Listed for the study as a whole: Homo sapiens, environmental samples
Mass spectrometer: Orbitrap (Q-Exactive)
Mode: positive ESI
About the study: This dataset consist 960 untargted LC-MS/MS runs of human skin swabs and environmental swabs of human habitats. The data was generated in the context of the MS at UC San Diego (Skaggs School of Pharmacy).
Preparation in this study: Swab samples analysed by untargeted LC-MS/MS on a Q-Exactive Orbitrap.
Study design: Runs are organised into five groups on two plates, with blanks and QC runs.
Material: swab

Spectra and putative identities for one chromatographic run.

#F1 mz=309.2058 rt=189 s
strong (>30%): 81.070 [C6H9+] 85.065 [C5H9O+] 93.070 [C7H9+] 95.086 [C7H11+] 99.044 [C5H7O2+] 99.081 [C6H11O+] 107.086 [C8H11+] 109.065 [C7H9O+] 109.103 119.087 121.101 [C9H13+ loss of C9H16O4] 123.080 125.096 127.075 [C7H11O2+ loss of C11H18O2] 127.112 [C8H15O+ loss of C10H14O3] 133.101 [C10H13+ loss of C8H16O4] 135.080 [C9H11O+ loss of C9H18O3] 137.096 [C9H13O+ loss of C9H16O3] 149.096 [C10H13O+ loss of C8H16O3] 163.112 [C11H15O+ loss of C7H14O3] 291.200 309.205 [precursor]
-> Composition C18H29O4+; not identified further.

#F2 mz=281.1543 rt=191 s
strong (>30%): 107.049 [C7H7O+ loss of C12H14O] 133.065 [C9H9O+ loss of C10H12O] 147.080 [C10H11O+ loss of C9H10O] 187.111 [C13H15O+ loss of C6H6O]
medium (5-30%): 99.044 [C5H7O2+ loss of C14H14] 108.053 121.029 [C7H5O2+ loss of C12H16] 121.065 [C8H9O+ loss of C11H12O] 134.068 161.096 [C11H13O+ loss of C8H8O] 181.049 188.115 265.142 281.154 [precursor]
-> Composition C19H21O2+; not identified further.

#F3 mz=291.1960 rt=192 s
strong (>30%): 99.044 [C5H7O2+ loss of C13H20O] 119.086 [C9H11+ loss of C9H16O3] 133.101 [C10H13+ loss of C8H14O3] 135.080 [C9H11O+ loss of C9H16O2] 137.096 [C9H13O+ loss of C9H14O2] 145.101 [C11H13+ loss of C7H14O3] 147.117 [C11H15+ loss of C7H12O3] 215.143 [C15H19O+ loss of C3H8O2] 273.189
medium (5-30%): 93.070 [C7H9+ loss of C11H18O3] 95.086 [C7H11+ loss of C11H16O3] 105.070 [C8H9+ loss of C10H18O3] 107.086 [C8H11+ loss of C10H16O3] 109.065 [C7H9O+ loss of C11H18O2] 109.101 [C8H13+ loss of C10H14O3] 123.081 125.096 149.096 [C10H13O+ loss of C8H14O2] 151.112 [C10H15O+ loss of C8H12O2] 163.111 [C11H15O+ loss of C7H12O2] 173.132 [C13H17+ loss of C5H10O3] 291.200
-> Composition C18H27O3+; not identified further.

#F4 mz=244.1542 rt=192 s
strong (>30%): 95.086 [C7H11+ loss of C5H11NO4] 155.106 [C9H15O2+ loss of C3H7NO2]
medium (5-30%): 85.029 [C4H5O2+ loss of C8H17NO2] 90.055 [C3H8NO2+ loss of C9H14O2] 93.070 [C7H9+ loss of C5H13NO4] 109.101 [C8H13+ loss of C4H9NO4] 119.086 [C9H11+ loss of C3H11NO4] 125.096 137.096 [C9H13O+ loss of C3H9NO3] 156.110
weak (<5%): 97.102 [C7H13+ loss of C5H9NO4] 189.112 [C9H17O4+ loss of C3H5N]
-> Composition C12H22NO4+; not identified further.

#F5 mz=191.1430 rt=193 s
strong (>30%): 133.101 [C10H13+ loss of C3H6O]
medium (5-30%): 105.070 [C8H9+ loss of C5H10O] 107.086 [C8H11+ loss of C5H8O] 109.101 [C8H13+ loss of C5H6O] 121.101 [C9H13+ loss of C4H6O] 134.104 135.117 [C10H15+ loss of C3H4O] 137.096 [C9H13O+ loss of C4H6] 149.132 [C11H17+ loss of C2H2O] 173.132 [C13H17+ loss of H2O] 191.143 [precursor]
weak (<5%): 119.086 [C9H11+ loss of C4H8O] 135.080 [C9H11O+ loss of C4H8]
-> Composition C13H19O+; not identified further.

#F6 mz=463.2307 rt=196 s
strong (>30%): 107.049 [C7H7O+] 131.049 [C9H7O+]
medium (5-30%): 108.053 121.065 [C8H9O+] 133.065 [C9H9O+] 145.065 [C10H9O+] 147.080 [C10H11O+] 159.080 [C11H11O+] 171.080 [C12H11O+] 173.060 [C11H9O2+] 173.096 [C12H13O+] 187.112 [C13H15O+] 189.127 [C13H17O+] 197.060 [C13H9O2+] 213.127 [C15H17O+] 283.169 [C19H23O2+ loss of C6H12O6] 307.169 308.172 349.180 [C23H25O3+ loss of C2H10O5] 350.182 373.179 [C25H25O3+ loss of H10O5] 463.235 [precursor]
-> Formula C25H34O8, ion [M+H]+. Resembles 2-[1,7-bis(4-hydroxyphenyl)heptan-3-yloxy]-6-(hydroxymethyl)oxane-3,4,5-triol (OCC1OC(OC(CCCCc2ccc(O)cc2)CCc2ccc(O)cc2)C(O)C(O)C1O) but not peak for peak; possibly an isomer.

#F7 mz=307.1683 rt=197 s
strong (>30%): 107.049 [C7H7O+] 131.049 [C9H7O+ loss of C12H16O] 173.096 [C12H13O+ loss of C9H10O] 187.111 [C13H15O+ loss of C8H8O]
medium (5-30%): 108.053 121.065 [C8H9O+ loss of C13H14O] 132.052 133.065 [C9H9O+ loss of C12H14O] 147.080 [C10H11O+ loss of C11H12O] 159.080 [C11H11O+ loss of C10H12O] 174.099 188.115 189.127 [C13H17O+ loss of C8H6O] 213.127 [C15H17O+ loss of C6H6O] 307.169 [precursor]
weak (<5%): 137.096 [C9H13O+ loss of C12H10O]
-> Composition C21H23O2+; not identified further.

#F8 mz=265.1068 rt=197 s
strong (>30%): 145.065 [C10H9O+ loss of C4H8O4] 173.059 [C11H9O2+ loss of C3H8O3] 205.086 [C12H13O3+ loss of C2H4O2] 217.086 [C13H13O3+ loss of CH4O2]
medium (5-30%): 117.070 [C9H9+ loss of C5H8O5] 146.068 174.063 190.062 [C11H10O3+•] 203.070 [C12H11O3+ loss of C2H6O2] 206.089 218.089 235.096 [C13H15O4+ loss of CH2O]
weak (<5%): 191.066
-> Composition C14H17O5+; not identified further.

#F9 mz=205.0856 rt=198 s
strong (>30%): 117.070 [C9H9+ loss of C3H4O3] 145.065 [C10H9O+ loss of C2H4O2] 173.060 [C11H9O2+ loss of CH4O]
medium (5-30%): 91.055 [C7H7+ loss of C5H6O3] 115.054 [C9H7+ loss of C3H6O3] 119.049 [C8H7O+ loss of C4H6O2] 121.065 [C8H9O+ loss of C4H4O2] 137.096 146.068 147.044 [C9H7O2+ loss of C3H6O] 149.096 [C10H13O+ loss of C2O2] 151.075 [C9H11O2+ loss of C3H2O] 155.060 161.059 [C10H9O2+ loss of C2H4O] 161.096 [C11H13O+ loss of CO2] 163.111 164.046 [C9H8O3+•] 174.063 179.070 [C10H11O3+ loss of C2H2] 190.062 [C11H10O3+•] 192.042 205.086 [precursor]
-> Composition C12H13O3+; not identified further.

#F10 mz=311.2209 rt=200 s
strong (>30%): 99.044 [C5H7O2+] 99.081 [C6H11O+] 105.070 [C8H9+] 107.086 [C8H11+] 109.101 [C8H13+] 123.080 125.096 127.112 [C8H15O+ loss of C10H16O3] 155.106 [C9H15O2+ loss of C9H16O2] 165.127 [C11H17O+ loss of C7H14O3] 175.148 [C13H19+ loss of C5H12O4] 189.127 193.158 [C13H21O+ loss of C5H10O3] 211.169 [C13H23O2+ loss of C5H8O2] 275.200 [C18H27O2+ loss of 2 H2O] 293.210
medium (5-30%): 93.070 [C7H9+] 125.060 [C7H9O2+ loss of C11H22O2] 127.075 [C7H11O2+ loss of C11H20O2] 147.117 [C11H15+ loss of C7H16O4] 151.112 [C10H15O+ loss of C8H16O3] 189.112 [C9H17O4+ loss of C9H14]
-> Composition C18H31O4+; not identified further.

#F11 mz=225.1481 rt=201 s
strong (>30%): 85.065 [C5H9O+ loss of C8H12O2] 99.044 [C5H7O2+ loss of C8H14O] 107.086 [C8H11+ loss of C5H10O3] 109.065 [C7H9O+ loss of C6H12O2] 109.101 [C8H13+ loss of C5H8O3] 121.101 [C9H13+ loss of C4H8O3] 123.081 125.096 149.096 [C10H13O+ loss of C3H8O2] 155.107 [C9H15O2+ loss of C4H6O] 180.141 207.138 [C13H19O2+ loss of H2O] 209.153 225.148 [precursor]
medium (5-30%): 81.070 [C6H9+ loss of C7H12O3] 93.070 [C7H9+ loss of C6H12O3] 95.086 [C7H11+ loss of C6H10O3] 133.101 [C10H13+ loss of C3H8O3] 151.112 [C10H15O+ loss of C3H6O2] 163.111 [C11H15O+ loss of C2H6O2] 167.070 [C9H11O3+ loss of C4H10] 167.107 [C10H15O2+ loss of C3H6O]
-> Composition C13H21O3+; not identified further.

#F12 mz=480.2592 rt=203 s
strong (>30%): 107.049 [C7H7O+] 283.169 [C19H23O2+ loss of C6H15NO6]
medium (5-30%): 85.029 [C4H5O2+] 108.053 125.096 133.065 [C9H9O+] 137.060 147.080 [C10H11O+] 189.127 [C13H17O+] 284.172 480.265
weak (<5%): 190.130
-> [M+NH4]+ of C25H34O8. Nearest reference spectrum 2-[1,7-bis(4-hydroxyphenyl)heptan-3-yloxy]-6-(hydroxymethyl)oxane-3,4,5-triol, OCC1OC(OC(CCCCc2ccc(O)cc2)CCc2ccc(O)cc2)C(O)C(O)C1O; the fit is partial, so an isomer is as likely.

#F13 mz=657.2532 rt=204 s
strong (>30%): 181.049 [C9H9O4+]
medium (5-30%): 107.049 [C7H7O+] 133.065 [C9H9O+] 149.060 [C9H9O2+] 157.065 [C11H9O+] 182.053
weak (<5%): 199.062
-> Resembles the [M+H]+ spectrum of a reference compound (O=C(CCc1ccc(O)cc1)CC(CCc1ccc(O)cc1)OC1OC(COC(=O)C=Cc2ccc(O)cc2)C(O)C(O)C1O, m/z 623.2487); the precursor differs by +H2O2. 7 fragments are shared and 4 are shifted. That gives C34H40O13 ([M+H]+). Likely change: two hydroxyls across a double bond. The formula is firmer than the structure.

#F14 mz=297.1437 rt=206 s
strong (>30%): 107.049 [C7H7O+ loss of C7H14N2O4] 133.065 [C9H9O+ loss of C5H12N2O4]
medium (5-30%): 105.070 [C8H9+ loss of C6H12N2O5] 111.081 [C7H11O+ loss of C7H10N2O4] 123.080 134.068 177.091 [C11H13O2+ loss of C3H8N2O3] 191.106 [C12H15O2+ loss of C2H6N2O3]
weak (<5%): 108.053 109.065 [C7H9O+ loss of C7H12N2O4]
-> C14H21N2O5+ fits the precursor and fragments; [M+H]+ of C14H20N2O5. Structure not assigned.

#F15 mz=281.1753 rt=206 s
strong (>30%): 107.049 [C7H7O+ loss of C9H18O3] 127.112 [C8H15O+ loss of C8H10O3] 155.106 [C9H15O2+ loss of C7H10O2] 177.091 [C11H13O2+ loss of C5H12O2] 221.153 [C14H21O2+ loss of C2H4O2] 245.153 [C16H21O2+ loss of 2 H2O]
medium (5-30%): 81.070 [C6H9+] 93.070 [C7H9+ loss of C9H16O4] 95.086 [C7H11+ loss of C9H14O4] 99.044 [C5H7O2+ loss of C11H18O2] 107.086 [C8H11+ loss of C8H14O4] 109.065 [C7H9O+ loss of C9H16O3] 133.101 [C10H13+ loss of C6H12O4] 135.080 [C9H11O+ loss of C7H14O3] 147.080 [C10H11O+ loss of C6H14O3] 151.112 [C10H15O+ loss of C6H10O3] 159.080 195.104 211.075 235.094 238.180 263.168
-> Ion C16H25O4+, likely [M+H]+ of C16H24O4; structure open.

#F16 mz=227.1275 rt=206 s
strong (>30%): 109.101 [C8H13+ loss of C4H6O4] 135.117 [C10H15+ loss of C2H4O4] 163.112 [C11H15O+ loss of CH2O2 + H2O] 227.127 [precursor]
medium (5-30%): 79.055 [C6H7+ loss of C6H12O4] 81.070 [C6H9+ loss of C6H10O4] 93.070 [C7H9+ loss of C5H10O4] 95.086 [C7H11+ loss of C5H8O4] 99.044 [C5H7O2+ loss of C7H12O2] 107.086 [C8H11+ loss of C4H8O4] 111.044 [C6H7O2+ loss of C6H12O2] 119.087 121.101 [C9H13+ loss of C3H6O4] 123.081 125.096 145.101 [C11H13+ loss of CH6O4] 151.112 [C10H15O+ loss of C2H4O3] 164.115 167.070 [C9H11O3+ loss of C3H8O] 181.122 [C11H17O2+ loss of CH2O2] 209.120 209.157
-> Composition C12H19O4+; not identified further.

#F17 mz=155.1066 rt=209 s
strong (>30%): 85.029 [C4H5O2+ loss of C5H10] 95.086 [C7H11+ loss of C2H4O2] 109.101 [C8H13+ loss of CH2O2]
medium (5-30%): 81.034 [C5H5O+ loss of C4H10O] 81.070 [C6H9+ loss of C3H6O2] 90.948 91.055 [C7H7+ loss of C2H8O2] 93.070 [C7H9+ loss of C2H6O2] 95.049 [C6H7O+ loss of C3H8O] 96.089 99.044 [C5H7O2+ loss of C4H8] 99.081 [C6H11O+ loss of C3H4O] 110.105 113.060 [C6H9O2+ loss of C3H6] 113.964 119.086 [C9H11+ loss of 2 H2O] 127.112 [C8H15O+ loss of CO] 131.974 133.049 137.096 [C9H13O+ loss of H2O] 155.106 [precursor]
weak (<5%): 129.018
-> Composition C9H15O2+; not identified further. May be an in-source fragment of F15.

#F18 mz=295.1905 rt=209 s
strong (>30%): 157.049 [C7H9O4+ loss of C10H18] 158.053 209.117 [C12H17O3+ loss of C5H10O]
medium (5-30%): 81.070 [C6H9+] 93.070 [C7H9+] 95.086 [C7H11+] 107.086 [C8H11+ loss of C9H16O4] 109.065 [C7H9O+ loss of C10H18O3] 121.101 [C9H13+ loss of C8H14O4] 123.081 125.060 [C7H9O2+ loss of C10H18O2] 127.112 [C8H15O+ loss of C9H12O3] 133.050 [C5H9O4+ loss of C12H18] 155.106 [C9H15O2+ loss of C8H12O2] 163.111 [C11H15O+ loss of C6H12O3] 181.122 [C11H17O2+ loss of C6H10O2] 191.106 [C12H15O2+ loss of C5H12O2] 203.091 204.095 210.120 277.180 [C17H25O3+ loss of H2O] 295.189 [precursor]
-> Composition C17H27O4+; not identified further.

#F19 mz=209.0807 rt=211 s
strong (>30%): 106.042 [C7H6O+•] 121.065 [C8H9O+ loss of C3H4O3] 149.060 [C9H9O2+ loss of C2H4O2]
medium (5-30%): 91.055 [C7H7+ loss of C4H6O4] 93.034 [C6H5O+ loss of C5H8O3] 93.070 [C7H9+ loss of C4H4O4] 95.049 [C6H7O+ loss of C5H6O3] 99.044 [C5H7O2+ loss of C6H6O2] 105.034 [C7H5O+ loss of C4H8O3] 107.086 [C8H11+ loss of C3H2O4] 109.065 [C7H9O+ loss of C4H4O3] 123.080 125.060 [C7H9O2+ loss of C4H4O2] 133.101 135.117 150.063 151.111 153.091 [C9H13O2+ loss of C2O2] 175.148 177.054 [C10H9O3+ loss of CH4O] 181.086 [C10H13O3+ loss of CO] 209.081 [precursor]
-> Composition C11H13O4+; not identified further.

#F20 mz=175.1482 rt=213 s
strong (>30%): 119.086 [C9H11+ loss of C4H8] 133.101 [C10H13+ loss of C3H6] 175.148 [precursor]
medium (5-30%): 81.070 [C6H9+ loss of C7H10] 95.086 [C7H11+ loss of C6H8] 105.070 [C8H9+ loss of C5H10] 107.086 [C8H11+ loss of C5H8] 134.104 147.117 [C11H15+ loss of C2H4]
weak (<5%): 83.086 [C6H11+ loss of C7H8] 91.055 [C7H7+ loss of C6H12] 93.070 [C7H9+ loss of C6H10] 106.042 117.039 120.089 121.065 131.086 [C10H11+ loss of C3H8] 143.072 149.059
-> Composition C13H19+; not identified further.
Structure candidates for C13H20O [M+H-H2O]+, most likely first: 2,5,5-trimethyl-1,3,6,7-tetrahydronaphthalen-2-ol, CC1(O)CC=C2C(=CCCC2(C)C)C1 (12%); CC1=CC2=CC(O)CC(C)(C)C2CC1 (in silico) (3%); none of these (85%)
